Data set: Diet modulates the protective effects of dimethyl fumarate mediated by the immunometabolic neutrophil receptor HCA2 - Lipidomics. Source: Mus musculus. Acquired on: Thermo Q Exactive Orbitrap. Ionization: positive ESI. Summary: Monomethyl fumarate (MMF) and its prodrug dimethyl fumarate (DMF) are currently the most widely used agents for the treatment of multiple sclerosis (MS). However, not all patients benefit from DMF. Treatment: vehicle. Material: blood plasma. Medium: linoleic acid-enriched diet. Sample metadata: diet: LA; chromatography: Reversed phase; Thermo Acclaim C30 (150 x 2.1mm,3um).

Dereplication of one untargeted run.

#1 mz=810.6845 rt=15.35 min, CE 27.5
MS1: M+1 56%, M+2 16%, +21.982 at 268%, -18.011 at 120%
86.0967 195
91.9494 58
121.1017 21
146.9824 213
184.0740 404
252.2693 117 C17H34N+
264.2694 999 C18H34N+
282.2797 119 C18H36NO+
605.5508 31
626.5837 43
627.5937 360 C39H79O5+ loss of C9H13NO3
630.6147 32
751.5851 122
-> Head-group and chain ions give hexosylceramide: HexCer 18:1;O2/24:1, C48H91NO8, [M+H]+.

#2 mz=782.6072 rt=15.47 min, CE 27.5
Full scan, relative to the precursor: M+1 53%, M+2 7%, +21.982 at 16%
57.0704 74 C4H9+
67.0547 120 C5H7+
69.0702 86 C5H9+
71.0859 56 C5H11+
79.0546 37
81.0702 197 C6H9+
83.0858 89 C6H11+
86.0968 89 C5H12N+
91.9486 55
91.9544 43
93.0702 97 C7H9+
95.0859 176 C7H11+
97.1016 71 C7H13+
105.0707 41 C8H9+
107.0860 89 C8H11+
109.1017 95 C8H13+
121.1016 97 C9H13+
123.1175 47 C9H15+
135.1177 44 C10H15+
146.9823 230
184.0740 999 C5H15NO4P+
294.3167 106 C20H40N+
307.3005 53 C21H39O+
363.2903 459 C23H39O3+
391.3219 699 C25H43O3+
392.2939 181
420.3236 88 C22H47NO4P+
599.4982 90
-> The ion is C45H85NO7P+. Likely class: Glycerophospholipids.

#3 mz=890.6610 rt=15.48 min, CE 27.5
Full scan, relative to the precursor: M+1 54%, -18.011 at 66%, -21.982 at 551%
66.9105 61
86.0967 338 C5H12N+
89.0600 62
91.9472 72
91.9523 262
92.0941 61
95.0857 84 C7H11+
108.9498 59
146.9823 999 C2H5NaO4P+
180.9792 116
222.0148 103 C4H10NNaO6P+
600.6665 86
685.6119 159
707.5972 681
831.5889 123 C47H85NaO8P+ loss of C3H9N
-> Likely formula C50H94NO8P ([M+Na]+, ion C50H94NNaO8P+). Likely class: Glycerophospholipids.

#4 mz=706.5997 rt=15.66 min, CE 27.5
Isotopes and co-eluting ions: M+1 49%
57.0703 369 C4H9+
65.9318 162
71.0857 368 C5H11+
81.0701 192 C6H9+
85.1015 215 C6H13+
91.9490 363
91.9545 318
95.0860 390 C7H11+
107.0861 207 C8H11+
109.1017 305 C8H13+
131.0740 232
135.1176 240 C10H15+
155.1430 383 C10H19O+
183.1747 218 C12H23O+
184.0737 999
185.9546 198
409.3289 270
411.3477 707 C25H47O4+
489.3957 355 C31H53O4+
517.4259 283 C33H57O4+ loss of C10H23NO2
569.2979 233
580.3647 344
-> The ion is best explained as C43H80NO6+.

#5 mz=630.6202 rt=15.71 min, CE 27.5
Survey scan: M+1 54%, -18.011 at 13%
82.1049 97
91.9532 250
103.8635 82
174.8890 85
249.2097 81
250.2535 130 C17H32N+
262.2539 999 C18H32N+
264.2693 593 C18H34N+
282.2793 102 C18H36NO+
314.7597 97
352.9279 94
466.1628 90
584.7131 93
612.6106 124 C42H78NO+ loss of H2O
-> The ion is C42H80NO2+.

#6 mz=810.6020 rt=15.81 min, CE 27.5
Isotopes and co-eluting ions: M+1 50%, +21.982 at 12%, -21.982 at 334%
57.0340 47 C3H5O+
57.0703 53 C4H9+
69.0699 24
71.0857 48 C5H11+
86.0966 111 C5H12N+
91.9508 88
146.9821 211
184.0401 30
184.0740 999 C5H15NO4P+
223.0315 24
262.2538 208 C18H32N+
474.4033 23
496.2398 27
605.5491 32
627.5149 28
627.5978 41
751.5709 34
-> [M+H]+ of PC 38:4, C46H84NO8P.

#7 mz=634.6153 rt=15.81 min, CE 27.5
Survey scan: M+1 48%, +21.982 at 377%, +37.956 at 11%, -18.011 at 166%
91.9512 424
250.2540 104 C17H32N+
252.2693 227 C17H34N+
256.9421 95
264.2693 999 C18H34N+
282.2784 105 C18H36NO+
408.7892 96
526.9257 122
-> Level 3: Cer 18:1;O2/23:1 | C41H79NO3 | [M+H]+.

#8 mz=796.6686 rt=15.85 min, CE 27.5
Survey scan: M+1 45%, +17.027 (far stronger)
77.9019 44
91.9479 106
91.9541 159
106.8834 55
148.8107 47
184.0738 304
252.2693 174 C17H34N+
264.2694 999 C18H34N+
268.9921 52
456.3822 61
616.6078 91 C41H78NO2+ loss of C6H12O6
617.4050 61
618.6173 56 C41H80NO2+ loss of C6H10O6
-> HexCer 18:1;O2/23:1, C47H89NO8, [M+H]+; hexosylceramide by its class-specific fragments.

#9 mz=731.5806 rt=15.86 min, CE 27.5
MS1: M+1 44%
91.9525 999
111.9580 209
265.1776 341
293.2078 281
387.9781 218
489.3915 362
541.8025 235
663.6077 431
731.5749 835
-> Unassigned.

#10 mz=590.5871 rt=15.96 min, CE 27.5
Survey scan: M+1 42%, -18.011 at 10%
86.0092 21
91.9524 130
238.2540 104 C16H32N+
250.2537 999 C17H32N+
252.2691 107 C17H34N+
264.2407 31
264.2693 789 C18H34N+
268.2637 167 C17H34NO+
282.2809 162 C18H36NO+
590.5905 24 precursor
-> Cer 39:1;O2, C39H77NO3, [M+H-H2O]+; ceramide by its class-specific fragments.

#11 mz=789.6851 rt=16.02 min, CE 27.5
86.0967 26
91.9533 22
184.0740 999 C5H15NO4P+
185.0775 109
-> Likely formula C45H93N2O6P ([M+H]+, ion C45H94N2O6P+). Likely class: Sphingolipids.

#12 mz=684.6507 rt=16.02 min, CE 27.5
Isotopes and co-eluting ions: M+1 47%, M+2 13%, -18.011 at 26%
57.0703 32
60.0449 740 C2H6NO+
71.0858 40
74.0710 30
81.0705 31
86.0604 35
90.0553 42 C3H8NO2+
91.9521 165
93.0704 32
109.1014 35
116.0407 29
224.9430 35
252.2694 104 C17H34N+
264.2695 516 C18H34N+
265.2538 223 C18H33O+
282.2487 57
282.2801 999 C18H36NO+
300.2904 434 C18H38NO2+
318.3009 35
384.3837 55 C24H50NO2+
515.1592 39
630.6164 38
648.6297 234 C42H82NO3+ loss of 2 H2O
666.6414 457 C42H84NO4+ loss of H2O
-> Likely formula C42H85NO5 ([M+H]+, ion C42H86NO5+). Likely class: Sphingolipids.

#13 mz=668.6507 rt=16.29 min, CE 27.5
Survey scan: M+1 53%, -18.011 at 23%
56.0501 39
57.0703 76 C4H9+
60.0449 999 C2H6NO+
67.0546 43 C5H7+
69.0701 34
71.0859 96 C5H11+
74.0604 32
81.0701 82 C6H9+
83.0859 61 C6H11+
85.1015 51 C6H13+
90.0551 32
91.9544 27
95.0860 98 C7H11+
97.1017 52 C7H13+
109.1017 61 C8H13+
111.1172 33
121.1013 41 C9H13+
252.2696 72 C17H34N+
264.2694 520 C18H34N+
265.2534 184 C18H33O+
270.2800 35
282.2800 777 C18H36NO+
300.2905 663 C18H38NO2+
318.3018 241 C18H40NO3+
368.3905 212 C24H50NO+
439.3843 27
632.6353 140 C42H82NO2+ loss of 2 H2O
650.6458 654 C42H84NO3+ loss of H2O
-> Likely formula C42H85NO4 ([M+H]+, ion C42H86NO4+). Likely class: Sphingolipids.

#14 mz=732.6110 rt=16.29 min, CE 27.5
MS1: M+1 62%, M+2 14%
57.0703 239 C4H9+
67.0546 141 C5H7+
71.0858 258 C5H11+
81.0702 305 C6H9+
83.0859 107 C6H11+
85.1015 217 C6H13+
91.0545 122 C7H7+
91.9486 127
91.9550 100
93.0703 77 C7H9+
95.0859 376 C7H11+
97.1017 74 C7H13+
105.0703 93 C8H9+
109.1016 268 C8H13+
119.0862 167 C9H11+
121.1020 100 C9H13+
131.0862 103 C10H11+
133.1016 143 C10H13+
155.1435 378 C10H19O+
183.1753 254 C12H23O+
184.0741 505
203.1801 291 C15H23+
229.1802 233 C13H25O3+
257.2118 280 C15H29O3+
269.2278 144 C20H29+
411.3480 999 C25H47O4+
515.4094 88 C33H55O4+
543.4420 130 C35H59O4+ loss of C10H23NO2
-> triacylglycerol; TG 42:4; C45H78O6; [M+NH4]+. Sum composition; the individual chains are not resolved.

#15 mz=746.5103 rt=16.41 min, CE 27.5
53.0198 95
63.0590 115
81.0707 119 C6H9+
91.9514 999
104.1072 450 C5H14NO+
107.9670 647
184.0743 817 C5H15NO4P+
343.1601 169
439.3773 186 C27H51O4+
461.3591 231
661.5397 743
736.2520 154
-> Level 4: C43H73NO7P+.

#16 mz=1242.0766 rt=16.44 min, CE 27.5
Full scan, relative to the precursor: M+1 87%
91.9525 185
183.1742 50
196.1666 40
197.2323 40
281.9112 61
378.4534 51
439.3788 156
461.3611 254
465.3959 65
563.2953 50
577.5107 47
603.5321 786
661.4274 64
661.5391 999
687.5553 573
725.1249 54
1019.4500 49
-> No confident match or formula.

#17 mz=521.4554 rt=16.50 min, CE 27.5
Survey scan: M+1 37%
55.0547 162 C4H7+
57.0704 648 C4H9+
67.0546 301 C5H7+
69.0702 341 C5H9+
71.0859 484 C5H11+
79.0544 53 C6H7+
81.0702 524 C6H9+
83.0859 587 C6H11+
85.0649 46 C5H9O+
85.1015 330 C6H13+
91.9482 40
91.9542 41
93.0704 76 C7H9+
95.0859 999 C7H11+
97.1016 341 C7H13+
107.0861 114 C8H11+
109.1016 672 C8H13+
111.1173 126 C8H15+
121.1018 229 C9H13+
123.1173 178 C9H15+
135.1172 231 C10H15+
137.1335 53 C10H17+
149.1330 105 C11H17+
165.1644 95 C12H21+
183.1750 379 C12H23O+
247.2427 81 C18H31+
265.2537 170 C18H33O+
521.4571 646 precursor
-> The ion is C33H61O4+. Likely class: Glycerolipids.

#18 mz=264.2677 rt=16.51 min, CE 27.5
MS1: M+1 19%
67.0545 9 C5H7+ loss of C13H27N
82.0655 33 C5H8N+ loss of C13H26
91.9537 25
96.0814 12 C6H10N+ loss of C12H24
264.2695 999 precursor
-> The ion is C18H34N+. May be an in-source fragment.

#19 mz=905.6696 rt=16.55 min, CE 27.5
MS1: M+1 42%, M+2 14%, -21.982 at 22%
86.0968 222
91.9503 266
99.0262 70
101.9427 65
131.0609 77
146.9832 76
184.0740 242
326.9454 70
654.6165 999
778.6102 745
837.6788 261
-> No confident match or formula.

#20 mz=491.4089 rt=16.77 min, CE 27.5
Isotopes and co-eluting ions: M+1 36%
57.0703 318 C4H9+
67.0546 613 C5H7+
69.0702 380 C5H9+
71.0858 512 C5H11+
79.0550 150 C6H7+
81.0702 955 C6H9+
83.0859 217 C6H11+
85.1015 378 C6H13+
91.9518 396
93.0703 216 C7H9+
95.0859 999 C7H11+
97.1018 166 C7H13+
107.0862 124 C8H11+
109.1018 355 C8H13+
121.1018 251 C9H13+
123.1171 230 C9H15+
135.1174 179 C10H15+
137.1330 261 C10H17+
155.1437 425 C10H19O+
166.8654 102
218.1330 112
267.2195 110
339.8079 107
395.8070 118
399.7065 99
422.5151 104
461.3929 124
491.4132 686 precursor
-> Likely formula C31H56O5 ([M+H-H2O]+, ion C31H55O4+). Likely class: Glycerolipids.

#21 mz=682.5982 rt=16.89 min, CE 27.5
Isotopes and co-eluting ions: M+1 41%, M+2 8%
57.0703 427 C4H9+
60.0449 150
67.0546 247 C5H7+
69.0702 254 C5H9+
71.0858 483 C5H11+
81.0702 398 C6H9+
83.0858 365 C6H11+
85.1015 318 C6H13+
91.9491 222
91.9549 175
95.0860 605 C7H11+
97.1015 185 C7H13+
109.1017 577 C8H13+
111.1175 185 C8H15+
121.1012 161 C9H13+
123.1172 208 C9H15+
135.1173 403 C10H15+
181.1609 138
183.1751 391 C12H23O+
383.3173 227 C23H43O4+
409.3322 539 C25H45O4+
437.3645 607 C27H49O4+
439.3799 451 C27H51O4+
465.3944 999 C29H53O4+
467.4107 444 C29H55O4+
495.4422 608 C31H59O4+ loss of C10H21NO2
521.4603 113 C33H61O4+ loss of C8H19NO2
664.6591 283
-> The ion is C41H80NO6+. Likely class: Glycerolipids.

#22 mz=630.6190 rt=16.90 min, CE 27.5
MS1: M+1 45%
67.0543 29
74.9166 23
83.8722 29
91.9492 59
91.9551 49
109.1016 29
215.7994 24
250.2542 111 C17H32N+
252.2701 59 C17H34N+
262.2536 999 C18H32N+
264.2694 634 C18H34N+
264.2960 51
280.2636 156 C18H34NO+
282.2793 96 C18H36NO+
502.3928 28
544.9979 34
608.5931 32
-> [M+H-H2O]+ of Cer 42:2;O2, C42H81NO3 (rule-based lipid annotation).
